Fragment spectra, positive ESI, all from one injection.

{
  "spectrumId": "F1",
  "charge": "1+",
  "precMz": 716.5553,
  "peakList": [[89.988, 6], [167.114, 7], [184.073, 100, "C5H15NO4P+"], [273.775, 8], [334.009, 8], [511.377, 9], [631.510, 8], [690.667, 8], [716.561, 9, "C40H79NO7P+ precursor"]]
}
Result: [M+H]+ of PC O-32:2, C40H78NO7P (rule-based lipid annotation).

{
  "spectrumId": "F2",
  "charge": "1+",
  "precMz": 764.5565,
  "peakList": [[56.039, 2], [60.035, 3], [79.054, 2], [80.072, 2], [99.070, 2], [119.085, 3], [159.118, 3], [184.073, 100, "C5H15NO4P+"], [281.244, 2], [339.289, 16, "C21H39O3+"], [623.501, 46], [703.852, 3], [764.559, 4, "C44H79NO7P+ precursor"]]
}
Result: [M+H]+ of PC O-36:6, C44H78NO7P (rule-based lipid annotation).

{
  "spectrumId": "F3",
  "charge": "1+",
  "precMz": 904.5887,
  "peakList": [[154.079, 2], [184.073, 4], [223.085, 3], [287.100, 3], [382.705, 3], [627.533, 100, "C41H71O4+"], [710.593, 3], [836.927, 3]]
}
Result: [M+NH4]+ of PI 38:4, C47H83O13P (rule-based lipid annotation). Sum composition; the individual chains are not resolved.

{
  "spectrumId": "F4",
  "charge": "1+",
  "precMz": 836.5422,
  "peakList": [[67.054, 2], [71.086, 2], [79.054, 1], [81.070, 3], [83.085, 2], [85.101, 2], [88.039, 2], [91.054, 2], [93.070, 2], [95.085, 3], [97.101, 2], [105.070, 2], [109.101, 3], [117.069, 1], [119.085, 2], [123.117, 1], [131.085, 2], [133.101, 1], [155.010, 1], [159.117, 1], [162.881, 1], [171.117, 1], [184.073, 1], [201.163, 2], [267.267, 2], [341.304, 6, "C21H41O3+"], [385.272, 2], [398.268, 3], [651.532, 100]]
}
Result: Fragments are those of a phosphatidylserine. Mass fits PS 40:6, C46H78NO10P, as [M+H]+.

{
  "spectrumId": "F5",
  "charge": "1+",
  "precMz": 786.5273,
  "peakList": [[454.123, 11], [601.514, 100, "C39H69O4+ (C3H8NO6P lost)"], [664.652, 11], [739.701, 11]]
}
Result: The ion is C42H77NO10P+. Class: Glycerophospholipids. (p = 0.93).

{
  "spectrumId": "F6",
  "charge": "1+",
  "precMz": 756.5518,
  "peakList": [[86.096, 1], [184.073, 100, "C5H15NO4P+"], [341.282, 1], [391.156, 1], [530.373, 1], [756.552, 7, "C42H79NO8P+ precursor"]]
}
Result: Fragments are those of a phosphatidylcholine. Mass fits PC 34:3, C42H78NO8P, as [M+H]+.

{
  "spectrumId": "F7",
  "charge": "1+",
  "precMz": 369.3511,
  "peakList": [[71.085, 8, "C5H11+"], [80.921, 6], [81.070, 13, "C6H9+"], [83.085, 9, "C6H11+"], [95.085, 11, "C7H11+"], [97.101, 8, "C7H13+"], [107.086, 7, "C8H11+"], [109.101, 9, "C8H13+"], [135.116, 18, "C10H15+"], [147.116, 29, "C11H15+"], [149.132, 8, "C11H17+"], [161.132, 32, "C12H17+"], [172.073, 6], [175.148, 13, "C13H19+ (C14H26 lost)"], [189.163, 7, "C14H21+ (C13H24 lost)"], [215.180, 7], [218.116, 7], [229.193, 8, "C17H25+ (C10H20 lost)"], [243.209, 7], [259.242, 12, "C19H31+ (C8H14 lost)"], [287.273, 8, "C21H35+ (C6H10 lost)"], [369.350, 100, "C27H45+ precursor"]]
}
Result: The ion is C27H45+. Class: Steroids and steroid derivatives. (p = 1.00).

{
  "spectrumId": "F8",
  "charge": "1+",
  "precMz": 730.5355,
  "peakList": [[58.941, 2], [59.008, 2], [131.122, 3], [142.043, 2], [184.073, 100, "C5H15NO4P+"], [240.924, 6], [304.039, 3], [338.900, 4], [388.994, 2], [530.488, 3], [648.339, 3], [662.432, 3], [730.531, 8, "C40H77NO8P+ precursor"]]
}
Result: PC 32:2, C40H76NO8P, [M+H]+; phosphatidylcholine by its class-specific fragments.

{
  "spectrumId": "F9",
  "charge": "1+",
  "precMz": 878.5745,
  "peakList": [[225.921, 5], [289.946, 4], [328.974, 5], [539.078, 5], [601.517, 100, "C39H69O4+"], [738.928, 6]]
}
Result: Lipid: PI 36:3 (C45H81O13P, [M+NH4]+).

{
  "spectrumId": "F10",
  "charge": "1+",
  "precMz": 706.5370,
  "peakList": [[86.096, 1], [184.073, 100, "C5H15NO4P+"], [706.536, 7, "C38H77NO8P+ precursor"]]
}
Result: Lipid PC 30:0 (C38H76NO8P, [M+H]+); chains and positions are not fixed. (p = 0.90).

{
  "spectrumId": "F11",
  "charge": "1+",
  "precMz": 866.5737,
  "peakList": [[70.019, 7], [165.015, 10], [228.018, 11, "C9H9O5P+•"], [238.238, 10], [277.080, 10], [589.518, 100, "C38H69O4+"]]
}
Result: Lipid: PI 35:2 (C44H81O13P, [M+NH4]+).

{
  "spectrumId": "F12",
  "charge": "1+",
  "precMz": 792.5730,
  "peakList": [[83.080, 2], [119.136, 2], [184.073, 3], [269.042, 2], [277.166, 3], [339.288, 100, "C21H39O3+"], [339.329, 5], [569.253, 3], [595.955, 3], [664.822, 3]]
}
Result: Likely formula C42H79O10P ([M+NH4]+, ion C42H83NO10P+). Class: Glycerophospholipids. (p = 0.91).

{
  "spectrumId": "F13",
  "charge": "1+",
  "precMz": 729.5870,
  "peakList": [[86.096, 3], [146.981, 6], [184.049, 2], [184.073, 100, "C5H15NO4P+"], [184.143, 1], [505.711, 1], [546.454, 4], [579.590, 1], [580.530, 1], [603.517, 2], [670.444, 3]]
}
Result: Lipid SM 36:2;O2 (C41H81N2O6P, [M+H]+); chains and positions are not fixed. (p = 0.96).

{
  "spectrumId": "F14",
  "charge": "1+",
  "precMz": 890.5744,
  "peakList": [[125.158, 14], [327.146, 18, "C19H21NO4+•"], [327.289, 51, "C20H39O3+"], [477.110, 18], [545.837, 22], [613.517, 100, "C40H69O4+"], [844.781, 21]]
}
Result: phosphatidylinositol; PI 37:4; C46H81O13P; [M+NH4]+.

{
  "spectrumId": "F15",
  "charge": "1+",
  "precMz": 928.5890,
  "peakList": [[81.070, 5, "C6H9+"], [263.151, 6], [341.304, 6, "C21H41O3+"], [651.435, 9, "C37H64O7P+"], [651.533, 100], [674.072, 6], [898.787, 6]]
}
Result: phosphatidylinositol; PI 40:6; C49H83O13P; [M+NH4]+.

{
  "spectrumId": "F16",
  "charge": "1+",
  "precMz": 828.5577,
  "peakList": [[143.997, 4], [239.236, 4, "C16H31O+"], [338.899, 5], [551.502, 100, "C35H67O4+"], [568.339, 4]]
}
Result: phosphatidylinositol; PI 32:0; C41H79O13P; [M+NH4]+.

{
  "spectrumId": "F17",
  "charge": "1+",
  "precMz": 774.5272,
  "peakList": [[54.001, 4], [104.106, 11], [184.073, 100], [190.856, 5], [314.047, 5], [325.224, 6], [382.865, 12], [496.333, 16], [522.354, 9, "C26H53NO7P+"], [566.106, 5], [589.517, 69, "C38H69O4+ (C3H8NO6P lost)"]]
}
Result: phosphatidylserine; PS 35:2; C41H76NO10P; [M+H]+.

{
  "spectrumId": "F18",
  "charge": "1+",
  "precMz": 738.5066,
  "peakList": [[122.992, 15], [213.197, 19], [252.855, 16], [313.274, 25, "C22H35N+•"], [393.412, 20], [396.700, 19], [597.489, 100, "C39H65O4+ (C2H8NO4P lost)"]]
}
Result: Lipid: PE 36:5 (C41H72NO8P, [M+H]+).

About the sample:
Species: Homo sapiens
MS platform: Thermo Q Exactive Orbitrap
Strain: CWR22res
Genotype: THEM6 overexpression
Material: prostate cancer cells
Extract: butanol-methanol 1:1
Sample metadata: chromatography: Reversed phase; Acquity CSH C18 (100 x 2.1mm, 1.7um); condition: CWR22res_T6_OE
Data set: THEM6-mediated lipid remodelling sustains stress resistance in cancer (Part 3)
